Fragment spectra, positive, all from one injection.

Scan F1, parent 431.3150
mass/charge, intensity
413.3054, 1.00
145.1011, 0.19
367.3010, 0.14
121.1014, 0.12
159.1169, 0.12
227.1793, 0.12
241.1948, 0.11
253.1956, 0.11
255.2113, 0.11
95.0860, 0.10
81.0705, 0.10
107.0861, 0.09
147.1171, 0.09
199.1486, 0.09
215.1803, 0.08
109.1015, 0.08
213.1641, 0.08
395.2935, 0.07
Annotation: Composition C27H43O4+; not identified further. (p = 1.00). tR 4.5 min.
Peaks: 81.0705 = C6H9+; 95.0860 = C7H11+; 107.0861 = C8H11+; 109.1015 = C8H13+; 121.1014 = C9H13+; 145.1011 = C11H13+; 147.1171 = C11H15+; 159.1169 = C12H15+; 199.1486 = C15H19+; 213.1641 = C16H21+; 215.1803 = C16H23+; 227.1793 = C17H23+; 241.1948 = C18H25+; 253.1956 = C19H25+; 255.2113 = C19H27+; 367.3010 = C26H39O+; 413.3054 = C27H41O3+

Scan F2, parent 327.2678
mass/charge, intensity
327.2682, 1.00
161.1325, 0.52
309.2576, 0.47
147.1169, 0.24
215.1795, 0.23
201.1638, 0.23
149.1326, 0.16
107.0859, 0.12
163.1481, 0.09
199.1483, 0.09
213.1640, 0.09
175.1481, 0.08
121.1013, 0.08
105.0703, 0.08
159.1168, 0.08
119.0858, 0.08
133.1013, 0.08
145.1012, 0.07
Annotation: Composition C23H35O+; not identified further. Likely class: Steroids and steroid derivatives. (p = 1.00). tR 4.5 min.
Peaks: 105.0703 = C8H9+; 107.0859 = C8H11+; 119.0858 = C9H11+; 121.1013 = C9H13+; 133.1013 = C10H13+; 145.1012 = C11H13+; 147.1169 = C11H15+; 149.1326 = C11H17+; 159.1168 = C12H15+; 161.1325 = C12H17+; 163.1481 = C12H19+; 175.1481 = C13H19+; 199.1483 = C15H19+; 201.1638 = C15H21+; 213.1640 = C16H21+; 215.1795 = C16H23+; 309.2576 = C23H33+; 327.2682 = C23H35O+ precursor

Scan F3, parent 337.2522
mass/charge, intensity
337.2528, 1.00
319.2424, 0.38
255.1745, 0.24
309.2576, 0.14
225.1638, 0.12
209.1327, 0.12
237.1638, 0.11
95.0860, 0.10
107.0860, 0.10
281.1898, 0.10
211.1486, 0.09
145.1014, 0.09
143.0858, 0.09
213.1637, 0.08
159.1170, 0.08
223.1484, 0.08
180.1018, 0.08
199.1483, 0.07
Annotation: Composition C24H33O+; not identified further. (p = 0.90). tR 4.5 min.
Peaks: 95.0860 = C7H11+; 107.0860 = C8H11+; 143.0858 = C11H11+; 145.1014 = C11H13+; 159.1170 = C12H15+; 199.1483 = C15H19+; 209.1327 = C16H17+; 211.1486 = C16H19+; 213.1637 = C16H21+; 223.1484 = C17H19+; 225.1638 = C17H21+; 237.1638 = C18H21+; 255.1745 = C18H23O+; 281.1898 = C20H25O+; 309.2576 = C23H33+; 319.2424 = C24H31+; 337.2528 = C24H33O+ precursor

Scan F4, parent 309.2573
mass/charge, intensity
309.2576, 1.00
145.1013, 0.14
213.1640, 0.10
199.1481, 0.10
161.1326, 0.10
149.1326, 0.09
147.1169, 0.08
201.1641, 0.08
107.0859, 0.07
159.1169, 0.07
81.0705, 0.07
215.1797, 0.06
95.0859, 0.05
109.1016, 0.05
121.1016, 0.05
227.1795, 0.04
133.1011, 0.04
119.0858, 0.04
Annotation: Composition C23H33+; not identified further. Another ion of the same compound would help confirm this. (p = 0.97). tR 4.5 min.
Peaks: 81.0705 = C6H9+; 95.0859 = C7H11+; 107.0859 = C8H11+; 109.1016 = C8H13+; 119.0858 = C9H11+; 121.1016 = C9H13+; 133.1011 = C10H13+; 145.1013 = C11H13+; 147.1169 = C11H15+; 149.1326 = C11H17+; 159.1169 = C12H15+; 161.1326 = C12H17+; 199.1481 = C15H19+; 201.1641 = C15H21+; 213.1640 = C16H21+; 215.1797 = C16H23+; 227.1795 = C17H23+; 309.2576 = C23H33+ precursor

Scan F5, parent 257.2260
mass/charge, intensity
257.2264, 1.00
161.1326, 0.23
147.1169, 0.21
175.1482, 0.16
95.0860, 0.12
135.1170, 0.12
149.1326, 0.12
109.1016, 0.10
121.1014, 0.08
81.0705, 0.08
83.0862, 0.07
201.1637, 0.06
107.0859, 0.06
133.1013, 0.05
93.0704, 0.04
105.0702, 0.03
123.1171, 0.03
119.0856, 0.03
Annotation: Composition C19H29+; not identified further. Likely class: Steroids and steroid derivatives. (p = 1.00). tR 4.5 min.
Candidates, with the chance of each: 0.12 Androstane-3,17-diol, CC12CCC3C(CCC4CC(O)CCC43C)C1CCC2O as [M+H-2H2O]+; 0.09 CC12CCCC1C1CC=C3CC(O)CCC3(C)C1CC2 as [M+H-H2O]+; 0.09 CC12CCCC=C1CCC1C2CCC2(C)C(O)CCC12 as [M+H-H2O]+; 0.70 other
Peaks: 81.0705 = C6H9+; 83.0862 = C6H11+; 93.0704 = C7H9+; 95.0860 = C7H11+; 105.0702 = C8H9+; 107.0859 = C8H11+; 109.1016 = C8H13+; 119.0856 = C9H11+; 121.1014 = C9H13+; 123.1171 = C9H15+; 133.1013 = C10H13+; 135.1170 = C10H15+; 147.1169 = C11H15+; 149.1326 = C11H17+; 161.1326 = C12H17+; 175.1482 = C13H19+; 201.1637 = C15H21+; 257.2264 = C19H29+ precursor

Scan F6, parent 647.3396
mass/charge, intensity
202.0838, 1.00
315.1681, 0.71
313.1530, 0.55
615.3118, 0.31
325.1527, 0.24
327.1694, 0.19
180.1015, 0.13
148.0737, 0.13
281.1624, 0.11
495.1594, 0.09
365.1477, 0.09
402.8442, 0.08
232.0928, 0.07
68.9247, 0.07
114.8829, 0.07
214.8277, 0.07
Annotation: No confident match or formula. tR 4.5 min.

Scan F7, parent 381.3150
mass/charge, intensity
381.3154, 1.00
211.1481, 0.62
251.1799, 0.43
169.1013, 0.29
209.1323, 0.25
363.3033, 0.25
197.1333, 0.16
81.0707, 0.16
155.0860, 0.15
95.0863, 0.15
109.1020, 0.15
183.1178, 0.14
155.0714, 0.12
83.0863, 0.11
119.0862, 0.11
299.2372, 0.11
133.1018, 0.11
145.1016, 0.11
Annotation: Composition C27H41O+; not identified further. Likely class: Steroids and steroid derivatives. (p = 1.00). tR 4.6 min.
Peaks: 81.0707 = C6H9+; 83.0863 = C6H11+; 95.0863 = C7H11+; 109.1020 = C8H13+; 119.0862 = C9H11+; 133.1018 = C10H13+; 145.1016 = C11H13+; 155.0860 = C12H11+; 169.1013 = C13H13+; 183.1178 = C14H15+; 197.1333 = C15H17+; 209.1323 = C16H17+; 211.1481 = C16H19+; 251.1799 = C19H23+; 299.2372 = C21H31O+; 381.3154 = C27H41O+ precursor

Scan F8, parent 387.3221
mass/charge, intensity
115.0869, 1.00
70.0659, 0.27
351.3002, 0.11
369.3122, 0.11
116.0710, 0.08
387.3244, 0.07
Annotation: [M+H]+ of C21H42N2O4. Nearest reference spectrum 3-hydroxyhexadecanoyl ornithine, CCCCCCCCCCCCCC(O)CC(=O)NC(CCCN)C(=O)O; the fit is partial, so an isomer is as likely. Could also be (3-hydroxypentadecanoyl)lysine. tR 4.6 min.
Peaks: 70.0659 = C4H8N+; 115.0869 = C5H11N2O+; 116.0710 = C5H10NO2+; 351.3002 = C21H39N2O2+; 369.3122 = C21H41N2O3+; 387.3244 = C21H43N2O4+ precursor

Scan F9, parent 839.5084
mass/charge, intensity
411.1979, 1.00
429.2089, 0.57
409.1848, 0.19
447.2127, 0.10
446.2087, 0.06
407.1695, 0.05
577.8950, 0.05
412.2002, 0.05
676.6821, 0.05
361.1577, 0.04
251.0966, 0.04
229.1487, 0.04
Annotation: Unassigned. tR 4.6 min.

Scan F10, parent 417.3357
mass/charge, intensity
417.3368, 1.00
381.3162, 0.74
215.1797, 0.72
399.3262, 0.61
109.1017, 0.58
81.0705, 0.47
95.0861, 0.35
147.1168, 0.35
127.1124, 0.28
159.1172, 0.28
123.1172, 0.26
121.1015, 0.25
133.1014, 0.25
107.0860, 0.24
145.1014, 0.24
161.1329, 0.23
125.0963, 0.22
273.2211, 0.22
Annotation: Composition C27H45O3+; not identified further. Likely class: Steroids and steroid derivatives. (p = 1.00). tR 4.6 min.
Peaks: 81.0705 = C6H9+; 95.0861 = C7H11+; 107.0860 = C8H11+; 109.1017 = C8H13+; 121.1015 = C9H13+; 123.1172 = C9H15+; 125.0963 = C8H13O+; 127.1124 = C8H15O+; 133.1014 = C10H13+; 145.1014 = C11H13+; 147.1168 = C11H15+; 159.1172 = C12H15+; 161.1329 = C12H17+; 215.1797 = C16H23+; 273.2211 = C19H29O+; 381.3162 = C27H41O+; 399.3262 = C27H43O2+; 417.3368 = C27H45O3+ precursor

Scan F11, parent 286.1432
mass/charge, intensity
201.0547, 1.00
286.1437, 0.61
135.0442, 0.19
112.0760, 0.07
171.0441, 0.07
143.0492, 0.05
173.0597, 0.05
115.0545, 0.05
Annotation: [M+H]+ of Piperine (C17H19NO3); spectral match. O=C(C=CC=Cc1ccc2c(c1)OCO2)N1CCCCC1. Class: Alkaloids and derivatives. tR 4.6 min.
Peaks: 112.0760 = C6H10NO+ (*C(=O)N1CCCCC1); 115.0545 = C9H7+; 135.0442 = C8H7O2+; 143.0492 = C10H7O+; 171.0441 = C11H7O2+; 173.0597 = C11H9O2+ (*C=CC=Cc1ccc2c(c1)OCO2); 201.0547 = C12H9O3+ (*C(=O)C=CC=Cc1ccc2c(c1)OCO2); 286.1437 = C17H20NO3+ precursor

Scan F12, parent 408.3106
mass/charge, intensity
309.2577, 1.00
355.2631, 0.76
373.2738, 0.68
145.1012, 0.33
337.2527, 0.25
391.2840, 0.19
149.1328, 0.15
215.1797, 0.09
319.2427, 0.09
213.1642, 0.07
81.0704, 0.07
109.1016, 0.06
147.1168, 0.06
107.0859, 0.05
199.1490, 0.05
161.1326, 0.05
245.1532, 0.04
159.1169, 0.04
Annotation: [M+NH4]+ of C24H38O4. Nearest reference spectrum 12-Ketolithocholic acid, CC(CCC(=O)O)C1CCC2C3CCC4CC(O)CCC4(C)C3CC(=O)C12C; the fit is partial, so an isomer is as likely. Compound class: Steroids and steroid derivatives. tR 4.6 min.
Peaks: 81.0704 = C6H9+; 107.0859 = C8H11+; 109.1016 = C8H13+; 145.1012 = C11H13+; 147.1168 = C11H15+; 149.1328 = C11H17+; 159.1169 = C12H15+; 161.1326 = C12H17+; 199.1490 = C15H19+; 213.1642 = C16H21+; 215.1797 = C16H23+; 309.2577 = C23H33+; 337.2527 = C24H33O+; 355.2631 = C24H35O2+; 373.2738 = C24H37O3+; 391.2840 = C24H39O4+

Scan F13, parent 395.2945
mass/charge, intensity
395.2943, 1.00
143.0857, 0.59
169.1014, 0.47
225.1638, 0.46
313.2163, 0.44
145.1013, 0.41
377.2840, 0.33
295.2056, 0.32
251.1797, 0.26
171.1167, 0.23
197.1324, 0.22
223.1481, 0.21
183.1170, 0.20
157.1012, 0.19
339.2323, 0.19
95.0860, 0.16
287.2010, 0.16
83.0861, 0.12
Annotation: Composition C27H39O2+; not identified further. (p = 0.99). tR 4.6 min.
Peaks: 83.0861 = C6H11+; 95.0860 = C7H11+; 143.0857 = C11H11+; 145.1013 = C11H13+; 157.1012 = C12H13+; 169.1014 = C13H13+; 171.1167 = C13H15+; 183.1170 = C14H15+; 197.1324 = C15H17+; 223.1481 = C17H19+; 225.1638 = C17H21+; 251.1797 = C19H23+; 287.2010 = C19H27O2+; 295.2056 = C21H27O+; 313.2163 = C21H29O2+; 339.2323 = C23H31O2+; 377.2840 = C27H37O+; 395.2943 = C27H39O2+ precursor

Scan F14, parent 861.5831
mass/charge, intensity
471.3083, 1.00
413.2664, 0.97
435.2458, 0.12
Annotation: Unassigned. tR 4.7 min.

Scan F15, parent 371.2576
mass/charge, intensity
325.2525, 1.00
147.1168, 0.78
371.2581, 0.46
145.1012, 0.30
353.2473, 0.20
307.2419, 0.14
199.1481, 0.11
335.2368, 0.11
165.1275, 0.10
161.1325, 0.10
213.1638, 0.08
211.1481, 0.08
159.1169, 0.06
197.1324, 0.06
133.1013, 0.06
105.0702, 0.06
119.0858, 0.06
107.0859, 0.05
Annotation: Composition C24H35O3+; not identified further. Likely class: Steroids and steroid derivatives. (p = 1.00). tR 4.7 min.
Peaks: 105.0702 = C8H9+; 107.0859 = C8H11+; 119.0858 = C9H11+; 133.1013 = C10H13+; 145.1012 = C11H13+; 147.1168 = C11H15+; 159.1169 = C12H15+; 161.1325 = C12H17+; 165.1275 = C11H17O+; 197.1324 = C15H17+; 199.1481 = C15H19+; 211.1481 = C16H19+; 213.1638 = C16H21+; 307.2419 = C23H31+; 325.2525 = C23H33O+; 335.2368 = C24H31O+; 353.2473 = C24H33O2+; 371.2581 = C24H35O3+ precursor

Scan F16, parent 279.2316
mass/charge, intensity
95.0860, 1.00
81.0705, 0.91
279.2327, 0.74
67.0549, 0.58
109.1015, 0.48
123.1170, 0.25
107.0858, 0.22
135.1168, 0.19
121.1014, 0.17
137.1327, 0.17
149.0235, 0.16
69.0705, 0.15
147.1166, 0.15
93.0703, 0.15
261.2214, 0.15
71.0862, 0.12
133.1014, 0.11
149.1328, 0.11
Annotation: Composition C18H31O2+; not identified further. May be an in-source fragment. (p = 1.00). tR 4.7 min.
Peaks: 67.0549 = C5H7+; 69.0705 = C5H9+; 71.0862 = C5H11+; 81.0705 = C6H9+; 93.0703 = C7H9+; 95.0860 = C7H11+; 107.0858 = C8H11+; 109.1015 = C8H13+; 121.1014 = C9H13+; 123.1170 = C9H15+; 133.1014 = C10H13+; 135.1168 = C10H15+; 137.1327 = C10H17+; 147.1166 = C11H15+; 149.1328 = C11H17+; 261.2214 = C18H29O+; 279.2327 = C18H31O2+ precursor

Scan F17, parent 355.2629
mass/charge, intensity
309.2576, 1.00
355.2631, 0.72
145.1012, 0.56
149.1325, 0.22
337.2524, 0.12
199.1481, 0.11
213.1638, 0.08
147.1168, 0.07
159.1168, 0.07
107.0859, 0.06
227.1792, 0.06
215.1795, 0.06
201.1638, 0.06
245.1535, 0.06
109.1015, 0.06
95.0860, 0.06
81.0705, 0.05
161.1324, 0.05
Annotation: Composition C24H35O2+; not identified further. Likely class: Steroids and steroid derivatives. May be an in-source fragment. (p = 1.00). tR 4.7 min.
Peaks: 81.0705 = C6H9+; 95.0860 = C7H11+; 107.0859 = C8H11+; 109.1015 = C8H13+; 145.1012 = C11H13+; 147.1168 = C11H15+; 149.1325 = C11H17+; 159.1168 = C12H15+; 161.1324 = C12H17+; 199.1481 = C15H19+; 201.1638 = C15H21+; 213.1638 = C16H21+; 215.1795 = C16H23+; 227.1792 = C17H23+; 245.1535 = C16H21O2+; 309.2576 = C23H33+; 337.2524 = C24H33O+; 355.2631 = C24H35O2+ precursor

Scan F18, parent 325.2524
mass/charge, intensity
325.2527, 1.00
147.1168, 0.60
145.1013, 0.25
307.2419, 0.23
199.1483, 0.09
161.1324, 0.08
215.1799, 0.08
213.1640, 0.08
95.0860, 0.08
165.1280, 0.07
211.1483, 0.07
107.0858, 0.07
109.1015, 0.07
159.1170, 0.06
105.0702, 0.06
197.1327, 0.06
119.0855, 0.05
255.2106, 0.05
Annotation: Composition C23H33O+; not identified further. (p = 0.99). tR 4.7 min.
Peaks: 95.0860 = C7H11+; 105.0702 = C8H9+; 107.0858 = C8H11+; 109.1015 = C8H13+; 119.0855 = C9H11+; 145.1013 = C11H13+; 147.1168 = C11H15+; 159.1170 = C12H15+; 161.1324 = C12H17+; 165.1280 = C11H17O+; 197.1327 = C15H17+; 199.1483 = C15H19+; 211.1483 = C16H19+; 213.1640 = C16H21+; 215.1799 = C16H23+; 255.2106 = C19H27+; 307.2419 = C23H31+; 325.2527 = C23H33O+ precursor

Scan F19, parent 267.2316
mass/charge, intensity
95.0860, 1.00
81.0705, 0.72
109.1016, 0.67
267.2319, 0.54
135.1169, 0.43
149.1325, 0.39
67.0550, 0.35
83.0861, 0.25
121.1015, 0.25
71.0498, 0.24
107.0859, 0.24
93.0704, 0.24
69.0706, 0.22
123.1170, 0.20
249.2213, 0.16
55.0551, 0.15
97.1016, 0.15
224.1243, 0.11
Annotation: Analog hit: FA 16:1 | [M+H]+ | delta +12.0000 | +C. So [M+H]+ of C17H30O2. The link is tentative. tR 4.7 min.
Peaks: 55.0551 = C4H7+; 67.0550 = C5H7+; 69.0706 = C5H9+; 71.0498 = C4H7O+; 81.0705 = C6H9+; 83.0861 = C6H11+; 93.0704 = C7H9+; 95.0860 = C7H11+; 97.1016 = C7H13+; 107.0859 = C8H11+; 109.1016 = C8H13+; 121.1015 = C9H13+; 123.1170 = C9H15+; 135.1169 = C10H15+; 149.1325 = C11H17+; 249.2213 = C17H29O+; 267.2319 = C17H31O2+ precursor

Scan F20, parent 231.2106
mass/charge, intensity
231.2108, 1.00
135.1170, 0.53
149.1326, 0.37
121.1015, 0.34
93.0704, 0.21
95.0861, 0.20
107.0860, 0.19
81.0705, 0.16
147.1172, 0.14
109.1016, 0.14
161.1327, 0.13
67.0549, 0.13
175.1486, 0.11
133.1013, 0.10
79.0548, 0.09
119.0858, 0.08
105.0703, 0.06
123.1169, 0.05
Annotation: Composition C17H27+; not identified further. (p = 1.00). tR 4.7 min.
Peaks: 67.0549 = C5H7+; 79.0548 = C6H7+; 81.0705 = C6H9+; 93.0704 = C7H9+; 95.0861 = C7H11+; 105.0703 = C8H9+; 107.0860 = C8H11+; 109.1016 = C8H13+; 119.0858 = C9H11+; 121.1015 = C9H13+; 123.1169 = C9H15+; 133.1013 = C10H13+; 135.1170 = C10H15+; 147.1172 = C11H15+; 149.1326 = C11H17+; 161.1327 = C12H17+; 175.1486 = C13H19+; 231.2108 = C17H27+ precursor

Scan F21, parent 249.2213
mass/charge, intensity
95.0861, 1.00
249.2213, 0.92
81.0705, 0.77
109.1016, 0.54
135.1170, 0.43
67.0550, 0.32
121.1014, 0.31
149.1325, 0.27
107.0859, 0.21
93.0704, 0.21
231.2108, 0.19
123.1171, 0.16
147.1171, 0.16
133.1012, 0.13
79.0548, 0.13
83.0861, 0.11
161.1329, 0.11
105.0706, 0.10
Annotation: Composition C17H29O+; not identified further. (p = 1.00). tR 4.7 min.
Peaks: 67.0550 = C5H7+; 79.0548 = C6H7+; 81.0705 = C6H9+; 83.0861 = C6H11+; 93.0704 = C7H9+; 95.0861 = C7H11+; 105.0706 = C8H9+; 107.0859 = C8H11+; 109.1016 = C8H13+; 121.1014 = C9H13+; 123.1171 = C9H15+; 133.1012 = C10H13+; 135.1170 = C10H15+; 147.1171 = C11H15+; 149.1325 = C11H17+; 161.1329 = C12H17+; 231.2108 = C17H27+; 249.2213 = C17H29O+ precursor

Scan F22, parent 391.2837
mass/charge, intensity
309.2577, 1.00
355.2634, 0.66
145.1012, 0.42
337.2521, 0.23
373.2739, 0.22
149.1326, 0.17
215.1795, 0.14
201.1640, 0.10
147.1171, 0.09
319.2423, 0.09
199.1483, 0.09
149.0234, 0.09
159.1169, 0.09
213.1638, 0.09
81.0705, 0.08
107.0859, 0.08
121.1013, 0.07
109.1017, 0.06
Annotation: [M+H]+ of 12-Ketolithocholic acid (C24H38O4); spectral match. CC(CCC(=O)O)C1CCC2C3CCC4CC(O)CCC4(C)C3CC(=O)C12C. tR 4.7 min.
Peaks: 81.0705 = C6H9+; 107.0859 = C8H11+; 109.1017 = C8H13+; 121.1013 = C9H13+; 145.1012 = C11H13+; 147.1171 = C11H15+; 149.1326 = C11H17+; 159.1169 = C12H15+; 199.1483 = C15H19+; 201.1640 = C15H21+; 213.1638 = C16H21+; 215.1795 = C16H23+; 309.2577 = C23H33+; 319.2423 = C24H31+; 337.2521 = C24H33O+; 355.2634 = C24H35O2+; 373.2739 = C24H37O3+

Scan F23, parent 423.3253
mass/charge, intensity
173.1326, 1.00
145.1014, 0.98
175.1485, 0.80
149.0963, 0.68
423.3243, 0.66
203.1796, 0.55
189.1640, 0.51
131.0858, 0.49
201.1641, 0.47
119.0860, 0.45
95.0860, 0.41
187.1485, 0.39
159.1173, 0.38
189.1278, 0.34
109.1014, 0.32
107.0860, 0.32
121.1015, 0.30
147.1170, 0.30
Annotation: Composition C29H43O2+; not identified further. (p = 0.92). tR 4.8 min.
Peaks: 95.0860 = C7H11+; 107.0860 = C8H11+; 109.1014 = C8H13+; 119.0860 = C9H11+; 121.1015 = C9H13+; 131.0858 = C10H11+; 145.1014 = C11H13+; 147.1170 = C11H15+; 149.0963 = C10H13O+; 159.1173 = C12H15+; 173.1326 = C13H17+; 175.1485 = C13H19+; 187.1485 = C14H19+; 189.1278 = C13H17O+; 189.1640 = C14H21+; 201.1641 = C15H21+; 203.1796 = C15H23+; 423.3243 = C29H43O2+ precursor

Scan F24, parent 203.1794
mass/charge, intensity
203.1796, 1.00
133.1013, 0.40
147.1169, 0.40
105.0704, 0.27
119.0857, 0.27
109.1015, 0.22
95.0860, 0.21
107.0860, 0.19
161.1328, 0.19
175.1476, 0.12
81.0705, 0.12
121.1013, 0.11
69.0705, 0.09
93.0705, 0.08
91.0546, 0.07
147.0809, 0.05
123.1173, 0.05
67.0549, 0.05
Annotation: Composition C15H23+; not identified further. (p = 1.00). tR 4.8 min.
Peaks: 67.0549 = C5H7+; 69.0705 = C5H9+; 81.0705 = C6H9+; 91.0546 = C7H7+; 93.0705 = C7H9+; 95.0860 = C7H11+; 105.0704 = C8H9+; 107.0860 = C8H11+; 109.1015 = C8H13+; 119.0857 = C9H11+; 121.1013 = C9H13+; 123.1173 = C9H15+; 133.1013 = C10H13+; 147.1169 = C11H15+; 161.1328 = C12H17+; 175.1476 = C13H19+; 203.1796 = C15H23+ precursor

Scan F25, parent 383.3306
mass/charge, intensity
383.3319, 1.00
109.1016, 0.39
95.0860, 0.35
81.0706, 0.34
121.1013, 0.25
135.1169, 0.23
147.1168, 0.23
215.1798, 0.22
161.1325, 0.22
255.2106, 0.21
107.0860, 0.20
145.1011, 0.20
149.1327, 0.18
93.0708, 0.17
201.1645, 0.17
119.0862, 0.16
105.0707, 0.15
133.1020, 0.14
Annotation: Composition C27H43O+; not identified further. Likely class: Steroids and steroid derivatives. (p = 0.99). tR 4.8 min.
Peaks: 81.0706 = C6H9+; 93.0708 = C7H9+; 95.0860 = C7H11+; 105.0707 = C8H9+; 107.0860 = C8H11+; 109.1016 = C8H13+; 119.0862 = C9H11+; 121.1013 = C9H13+; 133.1020 = C10H13+; 135.1169 = C10H15+; 145.1011 = C11H13+; 147.1168 = C11H15+; 149.1327 = C11H17+; 161.1325 = C12H17+; 201.1645 = C15H21+; 215.1798 = C16H23+; 255.2106 = C19H27+; 383.3319 = C27H43O+ precursor

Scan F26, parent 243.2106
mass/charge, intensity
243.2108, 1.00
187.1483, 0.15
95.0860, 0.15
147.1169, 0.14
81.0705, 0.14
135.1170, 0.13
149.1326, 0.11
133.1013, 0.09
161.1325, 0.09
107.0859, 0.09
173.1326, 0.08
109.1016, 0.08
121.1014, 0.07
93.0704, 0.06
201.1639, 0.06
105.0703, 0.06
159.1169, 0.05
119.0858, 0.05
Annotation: Composition C18H27+; not identified further. (p = 1.00). tR 4.8 min.
Peaks: 81.0705 = C6H9+; 93.0704 = C7H9+; 95.0860 = C7H11+; 105.0703 = C8H9+; 107.0859 = C8H11+; 109.1016 = C8H13+; 119.0858 = C9H11+; 121.1014 = C9H13+; 133.1013 = C10H13+; 135.1170 = C10H15+; 147.1169 = C11H15+; 149.1326 = C11H17+; 159.1169 = C12H15+; 161.1325 = C12H17+; 173.1326 = C13H17+; 187.1483 = C14H19+; 201.1639 = C15H21+; 243.2108 = C18H27+ precursor

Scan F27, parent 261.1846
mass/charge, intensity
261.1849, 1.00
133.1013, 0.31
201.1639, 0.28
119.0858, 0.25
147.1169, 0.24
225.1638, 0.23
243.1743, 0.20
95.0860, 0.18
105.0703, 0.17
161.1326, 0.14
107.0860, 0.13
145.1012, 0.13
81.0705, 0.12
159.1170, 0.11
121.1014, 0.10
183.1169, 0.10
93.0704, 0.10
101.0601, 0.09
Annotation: Composition C17H25O2+; not identified further. (p = 1.00). tR 4.9 min.
Peaks: 81.0705 = C6H9+; 93.0704 = C7H9+; 95.0860 = C7H11+; 101.0601 = C5H9O2+; 105.0703 = C8H9+; 107.0860 = C8H11+; 119.0858 = C9H11+; 121.1014 = C9H13+; 133.1013 = C10H13+; 145.1012 = C11H13+; 147.1169 = C11H15+; 159.1170 = C12H15+; 161.1326 = C12H17+; 183.1169 = C14H15+; 201.1639 = C15H21+; 225.1638 = C17H21+; 243.1743 = C17H23O+; 261.1849 = C17H25O2+ precursor

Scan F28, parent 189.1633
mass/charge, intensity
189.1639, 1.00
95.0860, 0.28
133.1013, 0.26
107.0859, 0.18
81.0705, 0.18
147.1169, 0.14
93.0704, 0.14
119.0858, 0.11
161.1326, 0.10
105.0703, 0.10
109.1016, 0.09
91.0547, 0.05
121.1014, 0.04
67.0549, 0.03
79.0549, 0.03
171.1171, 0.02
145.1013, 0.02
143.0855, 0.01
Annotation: Composition C14H21+; not identified further. (p = 1.00). tR 4.9 min.
Peaks: 67.0549 = C5H7+; 79.0549 = C6H7+; 81.0705 = C6H9+; 91.0547 = C7H7+; 93.0704 = C7H9+; 95.0860 = C7H11+; 105.0703 = C8H9+; 107.0859 = C8H11+; 109.1016 = C8H13+; 119.0858 = C9H11+; 121.1014 = C9H13+; 133.1013 = C10H13+; 145.1013 = C11H13+; 147.1169 = C11H15+; 161.1326 = C12H17+; 189.1639 = C14H21+ precursor

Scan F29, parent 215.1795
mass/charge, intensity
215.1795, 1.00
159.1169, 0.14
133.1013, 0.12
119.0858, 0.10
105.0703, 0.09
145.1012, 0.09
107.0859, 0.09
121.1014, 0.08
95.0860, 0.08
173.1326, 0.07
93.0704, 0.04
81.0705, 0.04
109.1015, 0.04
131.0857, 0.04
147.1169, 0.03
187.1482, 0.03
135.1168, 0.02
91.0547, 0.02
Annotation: Composition C16H23+; not identified further. (p = 1.00). tR 4.9 min.
Peaks: 81.0705 = C6H9+; 91.0547 = C7H7+; 93.0704 = C7H9+; 95.0860 = C7H11+; 105.0703 = C8H9+; 107.0859 = C8H11+; 109.1015 = C8H13+; 119.0858 = C9H11+; 121.1014 = C9H13+; 131.0857 = C10H11+; 133.1013 = C10H13+; 135.1168 = C10H15+; 145.1012 = C11H13+; 147.1169 = C11H15+; 159.1169 = C12H15+; 173.1326 = C13H17+; 187.1482 = C14H19+; 215.1795 = C16H23+ precursor

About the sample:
Sample origin: Homo sapiens
Acquired on: Q Exactive
Study design: Pilot study of an anti-inflammatory diet in patients with active rheumatoid arthritis. Plasma and fecal samples were collected from each patient at three time points (T1, T2, T3) during the diet. Food items and blanks were also run.
Clinical group: rheumatoid arthritis
Extract: methanol-water (1:1)
Method: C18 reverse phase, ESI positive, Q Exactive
Material: feces
Treatment: anti-inflammatory diet
Time: visit T1
Title: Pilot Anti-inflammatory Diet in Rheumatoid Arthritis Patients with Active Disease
Keywords: rheumatoid arthritis, diet
